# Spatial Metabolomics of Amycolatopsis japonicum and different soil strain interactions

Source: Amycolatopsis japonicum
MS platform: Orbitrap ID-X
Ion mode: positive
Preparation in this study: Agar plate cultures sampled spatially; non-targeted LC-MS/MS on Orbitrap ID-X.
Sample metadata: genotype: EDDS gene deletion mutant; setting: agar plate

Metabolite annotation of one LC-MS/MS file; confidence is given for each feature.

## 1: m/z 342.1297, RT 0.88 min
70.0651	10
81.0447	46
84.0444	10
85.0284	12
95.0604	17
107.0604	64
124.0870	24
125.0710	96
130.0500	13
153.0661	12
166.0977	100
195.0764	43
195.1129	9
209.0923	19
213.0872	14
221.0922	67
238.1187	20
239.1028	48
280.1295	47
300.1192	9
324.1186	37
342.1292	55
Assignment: Tentative composition C14H20N3O7+. Estimated probability 0.65.
Peaks: 70.0651 = C4H8N+ | 81.0447 = C4H5N2+ | 84.0444 = C4H6NO+ | 85.0284 = C4H5O2+ | 95.0604 = C5H7N2+ | 107.0604 = C6H7N2+ | 124.0870 = C6H10N3+ | 125.0710 = C6H9N2O+ | 130.0500 = C5H8NO3+ | 153.0661 = C7H9N2O2+ | 166.0977 = C8H12N3O+ | 195.0764 = C9H11N2O3+ | 195.1129 = C10H15N2O2+ | 209.0923 = C10H13N2O3+ | 213.0872 = C9H13N2O4+ | 221.0922 = C11H13N2O3+ | 238.1187 = C11H16N3O3+ | 239.1028 = C11H15N2O4+ | 280.1295 = C13H18N3O4+ | 300.1192 = C12H18N3O6+ | 324.1186 = C14H18N3O6+ | 342.1292 = C14H20N3O7+ (precursor)

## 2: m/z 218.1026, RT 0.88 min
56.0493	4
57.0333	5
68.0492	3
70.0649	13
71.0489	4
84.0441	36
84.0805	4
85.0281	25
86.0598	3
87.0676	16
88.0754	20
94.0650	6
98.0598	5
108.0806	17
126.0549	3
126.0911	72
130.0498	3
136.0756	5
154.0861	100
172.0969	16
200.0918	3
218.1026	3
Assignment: C9H16NO5+; most likely C9H15NO5 as [M+H]+. No structure assigned. Estimated probability 0.95.
Possible structures for C9H15NO5 [M+H]+ (probability): CC(=O)C(C)NC(CCC(=O)O)C(=O)O (in silico): 18% | not listed: 82%
Peaks: 57.0333 = C3H5O+ | 70.0649 = C4H8N+ | 84.0441 = C4H6NO+ | 85.0281 = C4H5O2+ | 88.0754 = C4H10NO+ | 94.0650 = C6H8N+ | 98.0598 = C5H8NO+ | 108.0806 = C7H10N+ | 126.0911 = C7H12NO+ | 136.0756 = C8H10NO+ | 154.0861 = C8H12NO2+ | 172.0969 = C8H14NO3+ | 218.1026 = C9H16NO5+ (precursor)

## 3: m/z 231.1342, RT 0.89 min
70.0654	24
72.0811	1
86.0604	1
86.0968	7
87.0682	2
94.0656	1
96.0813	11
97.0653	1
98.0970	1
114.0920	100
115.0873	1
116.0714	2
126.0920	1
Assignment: C10H19N2O4+; most likely C10H18N2O4 as [M+H]+. No structure assigned. Estimated probability 0.91.
Peaks: 70.0654 = C4H8N+ | 86.0968 = C5H12N+ | 96.0813 = C6H10N+ | 114.0920 = C6H12NO+

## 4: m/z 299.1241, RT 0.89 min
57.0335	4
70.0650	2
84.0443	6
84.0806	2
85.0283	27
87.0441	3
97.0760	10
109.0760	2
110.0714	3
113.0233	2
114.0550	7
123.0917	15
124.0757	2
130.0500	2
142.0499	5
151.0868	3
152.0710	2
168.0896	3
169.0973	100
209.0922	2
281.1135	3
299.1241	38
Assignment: Ion formula C13H19N2O6+; adduct and structure open. Estimated probability 1.00.
Peaks: 84.0443 = C4H6NO+ | 85.0283 = C4H5O2+ | 97.0760 = C5H9N2+ | 114.0550 = C5H8NO2+ | 123.0917 = C7H11N2+ | 142.0499 = C6H8NO3+ | 169.0973 = C8H13N2O2+ | 299.1241 = C13H19N2O6+ (precursor)

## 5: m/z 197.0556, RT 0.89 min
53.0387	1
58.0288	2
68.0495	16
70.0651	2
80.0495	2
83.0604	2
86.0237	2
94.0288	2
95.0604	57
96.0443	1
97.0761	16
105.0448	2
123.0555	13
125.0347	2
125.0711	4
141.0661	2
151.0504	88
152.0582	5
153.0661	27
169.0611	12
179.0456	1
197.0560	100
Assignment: C8H9N2O4+; most likely C8H8N2O4 as [M+H]+. No structure assigned. Estimated probability 0.95.
Peaks: 68.0495 = C4H6N+ | 95.0604 = C5H7N2+ | 97.0761 = C5H9N2+ | 123.0555 = C6H7N2O+ | 125.0711 = C6H9N2O+ | 151.0504 = C7H7N2O2+ | 153.0661 = C7H9N2O2+ | 169.0611 = C7H9N2O3+ | 197.0560 = C8H9N2O4+ (precursor)

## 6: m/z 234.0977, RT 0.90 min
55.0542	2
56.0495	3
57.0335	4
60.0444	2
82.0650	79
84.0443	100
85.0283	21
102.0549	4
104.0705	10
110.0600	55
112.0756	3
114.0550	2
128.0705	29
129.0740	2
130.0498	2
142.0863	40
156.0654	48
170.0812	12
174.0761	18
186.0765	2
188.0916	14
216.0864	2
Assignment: C9H16NO6+; most likely C9H15NO6 as [M+H]+. No structure assigned. Estimated probability 1.00.
Possible structures for C9H15NO6 [M+H]+ (probability): COC(=O)C(C)NC(CCC(=O)O)C(=O)O (in silico): 15% | not listed: 85%
Peaks: 82.0650 = C5H8N+ | 84.0443 = C4H6NO+ | 85.0283 = C4H5O2+ | 104.0705 = C4H10NO2+ | 110.0600 = C6H8NO+ | 128.0705 = C6H10NO2+ | 142.0863 = C7H12NO2+ | 156.0654 = C7H10NO3+ | 170.0812 = C8H12NO3+ | 174.0761 = C7H12NO4+ | 188.0916 = C8H14NO4+

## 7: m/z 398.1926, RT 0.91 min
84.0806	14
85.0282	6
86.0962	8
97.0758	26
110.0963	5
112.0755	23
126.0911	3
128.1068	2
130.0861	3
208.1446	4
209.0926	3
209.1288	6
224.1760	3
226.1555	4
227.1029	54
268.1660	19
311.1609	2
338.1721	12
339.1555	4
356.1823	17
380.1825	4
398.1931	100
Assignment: Tentative composition C18H28N3O7+. Estimated probability 0.89.
Peaks: 84.0806 = C5H10N+ | 85.0282 = C4H5O2+ | 86.0962 = C5H12N+ | 97.0758 = C5H9N2+ | 110.0963 = C7H12N+ | 112.0755 = C6H10NO+ | 126.0911 = C7H12NO+ | 128.1068 = C7H14NO+ | 130.0861 = C6H12NO2+ | 208.1446 = C11H18N3O+ | 209.0926 = C10H13N2O3+ | 209.1288 = C11H17N2O2+ | 224.1760 = C12H22N3O+ | 226.1555 = C11H20N3O2+ | 227.1029 = C10H15N2O4+ | 268.1660 = C13H22N3O3+ | 311.1609 = C15H23N2O5+ | 339.1555 = C16H23N2O6+ | 356.1823 = C16H26N3O6+ | 380.1825 = C18H26N3O6+ | 398.1931 = C18H28N3O7+ (precursor)

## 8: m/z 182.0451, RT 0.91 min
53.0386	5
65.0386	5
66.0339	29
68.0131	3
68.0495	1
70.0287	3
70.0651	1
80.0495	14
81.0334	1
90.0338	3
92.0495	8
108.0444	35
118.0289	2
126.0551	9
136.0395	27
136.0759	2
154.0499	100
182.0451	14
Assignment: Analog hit: 3-amino-4-hydroxybenzoic acid | Nc1cc(C(=O)O)ccc1O | [M+H-H2O]+ | delta +46.0055 | +CH2O2. Ion formula C8H8NO4+. Treat the relationship as a lead only.
Peaks: 53.0386 = C4H5+ | 65.0386 = C5H5+ | 68.0495 = C4H6N+ | 70.0287 = C3H4NO+ | 80.0495 = C5H6N+ | 81.0334 = C5H5O+ | 90.0338 = C6H4N+ | 92.0495 = C6H6N+ | 108.0444 = C6H6NO+ | 118.0289 = C7H4NO+ | 126.0551 = C6H8NO2+ | 136.0395 = C7H6NO2+ | 154.0499 = C7H8NO3+ | 182.0451 = C8H8NO4+ (precursor)

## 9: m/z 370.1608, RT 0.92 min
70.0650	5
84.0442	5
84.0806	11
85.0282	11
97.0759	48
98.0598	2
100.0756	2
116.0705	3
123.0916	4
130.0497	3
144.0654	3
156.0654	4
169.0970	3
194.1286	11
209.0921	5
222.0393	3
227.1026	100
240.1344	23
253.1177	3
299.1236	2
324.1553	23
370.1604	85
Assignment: Tentative composition C16H24N3O7+. Estimated probability 0.81.
Peaks: 70.0650 = C4H8N+ | 84.0442 = C4H6NO+ | 84.0806 = C5H10N+ | 85.0282 = C4H5O2+ | 97.0759 = C5H9N2+ | 156.0654 = C7H10NO3+ | 194.1286 = C10H16N3O+ | 209.0921 = C10H13N2O3+ | 227.1026 = C10H15N2O4+ | 240.1344 = C11H18N3O3+ | 324.1553 = C15H22N3O5+ | 370.1604 = C16H24N3O7+ (precursor)

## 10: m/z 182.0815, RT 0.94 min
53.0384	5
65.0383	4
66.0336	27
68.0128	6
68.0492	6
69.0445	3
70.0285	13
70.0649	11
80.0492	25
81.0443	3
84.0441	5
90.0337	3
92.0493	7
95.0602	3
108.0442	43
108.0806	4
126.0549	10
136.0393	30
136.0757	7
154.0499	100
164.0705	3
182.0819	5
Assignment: C9H12NO3+; most likely C9H11NO3 as [M+H]+. No structure assigned. Class: Pyridines and derivatives. Estimated probability 0.96.
Peaks: 53.0384 = C4H5+ | 65.0383 = C5H5+ | 66.0336 = C4H4N+ | 68.0128 = C3H2NO+ | 68.0492 = C4H6N+ | 70.0285 = C3H4NO+ | 70.0649 = C4H8N+ | 80.0492 = C5H6N+ | 84.0441 = C4H6NO+ | 92.0493 = C6H6N+ | 108.0442 = C6H6NO+ | 108.0806 = C7H10N+ | 126.0549 = C6H8NO2+ | 136.0393 = C7H6NO2+ | 136.0757 = C8H10NO+ | 154.0499 = C7H8NO3+ | 182.0819 = C9H12NO3+ (precursor)

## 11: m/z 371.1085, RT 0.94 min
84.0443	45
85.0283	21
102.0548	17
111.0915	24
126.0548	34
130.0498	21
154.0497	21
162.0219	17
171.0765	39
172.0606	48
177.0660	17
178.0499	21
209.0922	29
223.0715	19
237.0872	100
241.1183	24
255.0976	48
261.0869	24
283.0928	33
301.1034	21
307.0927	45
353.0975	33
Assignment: C15H19N2O9+; most likely C15H18N2O9 as [M+H]+. No structure assigned. Estimated probability 0.87.
Peaks: 84.0443 = C4H6NO+ | 85.0283 = C4H5O2+ | 102.0548 = C4H8NO2+ | 111.0915 = C6H11N2+ | 126.0548 = C6H8NO2+ | 130.0498 = C5H8NO3+ | 154.0497 = C7H8NO3+ | 171.0765 = C7H11N2O3+ | 172.0606 = C7H10NO4+ | 177.0660 = C9H9N2O2+ | 178.0499 = C9H8NO3+ | 209.0922 = C10H13N2O3+ | 223.0715 = C10H11N2O4+ | 237.0872 = C11H13N2O4+ | 241.1183 = C11H17N2O4+ | 255.0976 = C11H15N2O5+ | 261.0869 = C13H13N2O4+ | 283.0928 = C12H15N2O6+ | 301.1034 = C12H17N2O7+ | 307.0927 = C14H15N2O6+ | 353.0975 = C15H17N2O8+

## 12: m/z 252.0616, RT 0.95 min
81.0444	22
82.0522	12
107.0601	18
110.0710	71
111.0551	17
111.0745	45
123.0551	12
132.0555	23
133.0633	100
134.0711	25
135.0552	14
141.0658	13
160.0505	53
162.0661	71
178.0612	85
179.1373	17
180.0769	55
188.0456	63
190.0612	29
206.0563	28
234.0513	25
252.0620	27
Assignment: C10H10N3O5+; most likely C10H9N3O5 as [M+H]+. No structure assigned. Estimated probability 0.97.
Peaks: 81.0444 = C4H5N2+ | 107.0601 = C6H7N2+ | 111.0551 = C5H7N2O+ | 123.0551 = C6H7N2O+ | 132.0555 = C7H6N3+ | 133.0633 = C7H7N3+• | 134.0711 = C7H8N3+ | 135.0552 = C7H7N2O+ | 160.0505 = C8H6N3O+ | 162.0661 = C8H8N3O+ | 178.0612 = C8H8N3O2+ | 180.0769 = C8H10N3O2+ | 188.0456 = C9H6N3O2+ | 190.0612 = C9H8N3O2+ | 206.0563 = C9H8N3O3+ | 234.0513 = C10H8N3O4+ | 252.0620 = C10H10N3O5+ (precursor)

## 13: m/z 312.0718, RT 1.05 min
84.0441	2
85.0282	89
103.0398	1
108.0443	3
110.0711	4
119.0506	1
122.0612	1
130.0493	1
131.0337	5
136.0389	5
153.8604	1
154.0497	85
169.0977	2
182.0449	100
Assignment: Tentative composition C13H14NO8+. Estimated probability 0.83.
Peaks: 85.0282 = C4H5O2+ | 131.0337 = C5H7O4+ | 136.0389 = C7H6NO2+ | 154.0497 = C7H8NO3+ | 182.0449 = C8H8NO4+

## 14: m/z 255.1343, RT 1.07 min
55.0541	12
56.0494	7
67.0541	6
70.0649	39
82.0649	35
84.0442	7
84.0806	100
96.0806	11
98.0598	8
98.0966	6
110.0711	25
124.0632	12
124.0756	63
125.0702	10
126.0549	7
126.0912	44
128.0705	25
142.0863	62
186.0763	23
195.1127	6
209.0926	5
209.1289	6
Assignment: C12H19N2O4+; most likely C12H18N2O4 as [M+H]+. No structure assigned. Estimated probability 0.74.
Possible structures for C12H18N2O4 [M+H]+ (probability): CC(=O)N1CCC(N2CC(C(=O)O)CC2=O)CC1: 15% | not listed: 85%
Peaks: 55.0541 = C4H7+ | 56.0494 = C3H6N+ | 67.0541 = C5H7+ | 70.0649 = C4H8N+ | 82.0649 = C5H8N+ | 84.0442 = C4H6NO+ | 84.0806 = C5H10N+ | 96.0806 = C6H10N+ | 98.0598 = C5H8NO+ | 98.0966 = C6H12N+ | 124.0632 = C6H8N2O+• | 124.0756 = C7H10NO+ | 125.0702 = C6H9N2O+ | 126.0549 = C6H8NO2+ | 126.0912 = C7H12NO+ | 128.0705 = C6H10NO2+ | 142.0863 = C7H12NO2+ | 186.0763 = C8H12NO4+ | 195.1127 = C10H15N2O2+ | 209.0926 = C10H13N2O3+ | 209.1289 = C11H17N2O2+

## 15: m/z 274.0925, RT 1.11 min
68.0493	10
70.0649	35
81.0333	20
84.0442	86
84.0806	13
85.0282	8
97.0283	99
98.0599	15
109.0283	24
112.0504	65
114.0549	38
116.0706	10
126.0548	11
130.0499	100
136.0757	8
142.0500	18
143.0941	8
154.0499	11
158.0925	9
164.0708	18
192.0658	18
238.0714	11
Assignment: Ion formula C11H16NO7+; adduct and structure open. Estimated probability 0.96.
Possible structures for C11H17NO8 [M+H-H2O]+ (probability): O=C(O)C1CCC(=O)N1CC1(O)OCC(O)C(O)C1O: 8% | N-Fructosyl pyroglutamate, O=C(O)C1CCC(=O)N1CC1(O)OC(CO)C(O)C1O: 4% | not listed: 88%
Peaks: 68.0493 = C4H6N+ | 70.0649 = C4H8N+ | 81.0333 = C5H5O+ | 84.0442 = C4H6NO+ | 84.0806 = C5H10N+ | 85.0282 = C4H5O2+ | 97.0283 = C5H5O2+ | 98.0599 = C5H8NO+ | 109.0283 = C6H5O2+ | 114.0549 = C5H8NO2+ | 116.0706 = C5H10NO2+ | 126.0548 = C6H8NO2+ | 130.0499 = C5H8NO3+ | 136.0757 = C8H10NO+ | 142.0500 = C6H8NO3+ | 154.0499 = C7H8NO3+ | 164.0708 = C9H10NO2+ | 192.0658 = C10H10NO3+ | 238.0714 = C11H12NO5+

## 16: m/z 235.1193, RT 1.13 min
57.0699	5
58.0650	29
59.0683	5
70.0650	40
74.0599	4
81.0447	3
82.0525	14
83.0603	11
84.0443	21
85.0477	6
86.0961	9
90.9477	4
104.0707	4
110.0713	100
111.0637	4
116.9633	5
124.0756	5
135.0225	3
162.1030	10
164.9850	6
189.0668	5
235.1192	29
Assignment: Formula C11H14N4O2, ion [M+H]+. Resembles Cyclo(his-pro) (O=C1NC(Cc2cnc[nH]2)C(=O)N2CCCC12) but not peak for peak; possibly an isomer.
Peaks: 70.0650 = C4H8N+ | 81.0447 = C4H5N2+ | 83.0603 = C4H7N2+ | 110.0713 = C5H8N3+ | 162.1030 = C9H12N3+ | 235.1192 = C11H15N4O2+ (precursor)

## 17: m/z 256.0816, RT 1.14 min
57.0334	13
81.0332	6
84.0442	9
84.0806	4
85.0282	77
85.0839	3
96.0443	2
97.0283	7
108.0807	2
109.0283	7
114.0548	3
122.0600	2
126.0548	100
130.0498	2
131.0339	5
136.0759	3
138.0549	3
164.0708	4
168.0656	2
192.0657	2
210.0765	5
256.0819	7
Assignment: Ion formula C11H14NO6+; adduct and structure open. Estimated probability 0.99.
Peaks: 57.0334 = C3H5O+ | 81.0332 = C5H5O+ | 84.0442 = C4H6NO+ | 85.0282 = C4H5O2+ | 97.0283 = C5H5O2+ | 109.0283 = C6H5O2+ | 126.0548 = C6H8NO2+ | 131.0339 = C5H7O4+ | 210.0765 = C10H12NO4+ | 256.0819 = C11H14NO6+ (precursor)

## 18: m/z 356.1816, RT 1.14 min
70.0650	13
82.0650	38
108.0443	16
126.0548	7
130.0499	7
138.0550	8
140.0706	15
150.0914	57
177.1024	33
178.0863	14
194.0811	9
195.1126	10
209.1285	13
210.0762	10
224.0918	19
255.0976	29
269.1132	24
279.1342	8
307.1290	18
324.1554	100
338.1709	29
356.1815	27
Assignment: Ion formula C16H26N3O6+; adduct and structure open. Estimated probability 0.93.
Peaks: 70.0650 = C4H8N+ | 82.0650 = C5H8N+ | 108.0443 = C6H6NO+ | 126.0548 = C6H8NO2+ | 130.0499 = C5H8NO3+ | 138.0550 = C7H8NO2+ | 140.0706 = C7H10NO2+ | 150.0914 = C9H12NO+ | 177.1024 = C10H13N2O+ | 178.0863 = C10H12NO2+ | 194.0811 = C10H12NO3+ | 195.1126 = C10H15N2O2+ | 209.1285 = C11H17N2O2+ | 210.0762 = C10H12NO4+ | 224.0918 = C11H14NO4+ | 255.0976 = C11H15N2O5+ | 269.1132 = C12H17N2O5+ | 279.1342 = C14H19N2O4+ | 307.1290 = C15H19N2O5+ | 324.1554 = C15H22N3O5+ | 338.1709 = C16H24N3O5+ | 356.1815 = C16H26N3O6+ (precursor)

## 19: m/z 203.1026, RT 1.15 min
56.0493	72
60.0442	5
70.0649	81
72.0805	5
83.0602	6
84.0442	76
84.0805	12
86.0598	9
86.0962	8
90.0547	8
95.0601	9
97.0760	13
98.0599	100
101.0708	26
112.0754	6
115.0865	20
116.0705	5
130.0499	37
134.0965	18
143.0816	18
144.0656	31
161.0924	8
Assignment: Ion formula C8H15N2O4+; adduct and structure open. Class: Carboxylic acids and derivatives. Estimated probability 1.00.
Peaks: 56.0493 = C3H6N+ | 60.0442 = C2H6NO+ | 70.0649 = C4H8N+ | 72.0805 = C4H10N+ | 83.0602 = C4H7N2+ | 84.0442 = C4H6NO+ | 84.0805 = C5H10N+ | 86.0598 = C4H8NO+ | 86.0962 = C5H12N+ | 90.0547 = C3H8NO2+ | 95.0601 = C5H7N2+ | 97.0760 = C5H9N2+ | 98.0599 = C5H8NO+ | 101.0708 = C4H9N2O+ | 112.0754 = C6H10NO+ | 115.0865 = C5H11N2O+ | 116.0705 = C5H10NO2+ | 130.0499 = C5H8NO3+ | 143.0816 = C6H11N2O2+ | 144.0656 = C6H10NO3+ | 161.0924 = C6H13N2O3+

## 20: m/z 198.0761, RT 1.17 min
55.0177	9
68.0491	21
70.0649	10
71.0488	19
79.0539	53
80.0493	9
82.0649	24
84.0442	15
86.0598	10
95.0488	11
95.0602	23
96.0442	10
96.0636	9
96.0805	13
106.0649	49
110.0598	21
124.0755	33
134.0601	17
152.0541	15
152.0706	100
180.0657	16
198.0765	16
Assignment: Ion formula C9H12NO4+; adduct and structure open. Estimated probability 0.99.
Peaks: 55.0177 = C3H3O+ | 68.0491 = C4H6N+ | 70.0649 = C4H8N+ | 71.0488 = C4H7O+ | 79.0539 = C6H7+ | 80.0493 = C5H6N+ | 82.0649 = C5H8N+ | 84.0442 = C4H6NO+ | 86.0598 = C4H8NO+ | 95.0488 = C6H7O+ | 96.0442 = C5H6NO+ | 96.0805 = C6H10N+ | 106.0649 = C7H8N+ | 110.0598 = C6H8NO+ | 124.0755 = C7H10NO+ | 134.0601 = C8H8NO+ | 152.0706 = C8H10NO2+ | 180.0657 = C9H10NO3+ | 198.0765 = C9H12NO4+ (precursor)

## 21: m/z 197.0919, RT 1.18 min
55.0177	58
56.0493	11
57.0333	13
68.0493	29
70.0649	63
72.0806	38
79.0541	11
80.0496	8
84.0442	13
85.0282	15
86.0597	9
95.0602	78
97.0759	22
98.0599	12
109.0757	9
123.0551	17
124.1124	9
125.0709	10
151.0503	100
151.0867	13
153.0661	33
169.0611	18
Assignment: C9H13N2O3+; most likely C9H12N2O3 as [M+H]+. No structure assigned. Estimated probability 0.82.
Peaks: 55.0177 = C3H3O+ | 56.0493 = C3H6N+ | 57.0333 = C3H5O+ | 68.0493 = C4H6N+ | 70.0649 = C4H8N+ | 72.0806 = C4H10N+ | 79.0541 = C6H7+ | 80.0496 = C5H6N+ | 84.0442 = C4H6NO+ | 85.0282 = C4H5O2+ | 86.0597 = C4H8NO+ | 95.0602 = C5H7N2+ | 97.0759 = C5H9N2+ | 98.0599 = C5H8NO+ | 109.0757 = C6H9N2+ | 123.0551 = C6H7N2O+ | 125.0709 = C6H9N2O+ | 151.0503 = C7H7N2O2+ | 151.0867 = C8H11N2O+ | 153.0661 = C7H9N2O2+ | 169.0611 = C7H9N2O3+

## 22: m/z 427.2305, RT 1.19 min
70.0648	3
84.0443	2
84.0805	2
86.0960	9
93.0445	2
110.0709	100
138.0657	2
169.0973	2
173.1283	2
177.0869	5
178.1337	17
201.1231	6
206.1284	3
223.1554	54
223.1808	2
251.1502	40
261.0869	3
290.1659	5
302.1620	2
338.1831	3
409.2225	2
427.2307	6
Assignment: C18H31N6O6+; most likely C18H30N6O6 as [M+H]+. No structure assigned. Estimated probability 0.99.
Peaks: 86.0960 = C5H12N+ | 110.0709 = C5H8N3+ | 177.0869 = C6H13N2O4+ | 178.1337 = C10H16N3+ | 201.1231 = C9H17N2O3+ | 223.1554 = C11H19N4O+ | 251.1502 = C12H19N4O2+ | 427.2307 = C18H31N6O6+ (precursor)

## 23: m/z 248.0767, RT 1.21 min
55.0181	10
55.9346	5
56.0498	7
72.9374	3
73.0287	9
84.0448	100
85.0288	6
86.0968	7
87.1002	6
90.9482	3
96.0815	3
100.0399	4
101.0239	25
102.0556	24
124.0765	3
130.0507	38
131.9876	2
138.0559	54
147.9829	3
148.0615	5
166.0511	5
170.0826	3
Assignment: C9H14NO7+; most likely C9H13NO7 as [M+H]+. No structure assigned. Class: Carboxylic acids and derivatives. Estimated probability 0.99.
Possible structures for C9H13NO7 [M+H]+ (probability): N(2)-Succinylglutamate, O=C(O)CCC(=O)NC(CCC(=O)O)C(=O)O: 49% | not listed: 51%
Peaks: 55.0181 = C3H3O+ | 56.0498 = C3H6N+ | 73.0287 = C3H5O2+ | 84.0448 = C4H6NO+ | 85.0288 = C4H5O2+ | 86.0968 = C5H12N+ | 100.0399 = C4H6NO2+ | 101.0239 = C4H5O3+ | 102.0556 = C4H8NO2+ | 130.0507 = C5H8NO3+

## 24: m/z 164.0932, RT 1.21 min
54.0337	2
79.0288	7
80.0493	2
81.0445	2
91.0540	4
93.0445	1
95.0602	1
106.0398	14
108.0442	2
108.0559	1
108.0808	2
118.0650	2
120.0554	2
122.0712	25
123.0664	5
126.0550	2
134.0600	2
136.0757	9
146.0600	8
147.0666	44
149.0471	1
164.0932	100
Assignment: C7H10N5+; most likely C7H9N5 as [M+H]+. No structure assigned. Estimated probability 0.98.
Peaks: 79.0288 = C4H3N2+ | 81.0445 = C4H5N2+ | 106.0398 = C5H4N3+ | 120.0554 = C6H6N3+ | 122.0712 = C6H8N3+ | 123.0664 = C5H7N4+ | 147.0666 = C7H7N4+ | 164.0932 = C7H10N5+ (precursor)

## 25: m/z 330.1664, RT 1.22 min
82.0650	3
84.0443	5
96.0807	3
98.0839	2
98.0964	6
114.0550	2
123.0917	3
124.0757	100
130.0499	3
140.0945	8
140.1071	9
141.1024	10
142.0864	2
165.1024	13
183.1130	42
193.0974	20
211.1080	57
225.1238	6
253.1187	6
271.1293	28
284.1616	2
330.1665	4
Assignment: C14H24N3O6+; most likely C14H23N3O6 as [M+H]+. No structure assigned. Class: Carboxylic acids and derivatives. Estimated probability 0.91.
Peaks: 84.0443 = C4H6NO+ | 98.0964 = C6H12N+ | 124.0757 = C7H10NO+ | 140.1071 = C8H14NO+ | 141.1024 = C7H13N2O+ | 165.1024 = C9H13N2O+ | 183.1130 = C9H15N2O2+ | 193.0974 = C10H13N2O2+ | 211.1080 = C10H15N2O3+ | 225.1238 = C11H17N2O3+ | 253.1187 = C12H17N2O4+ | 271.1293 = C12H19N2O5+ | 330.1665 = C14H24N3O6+ (precursor)
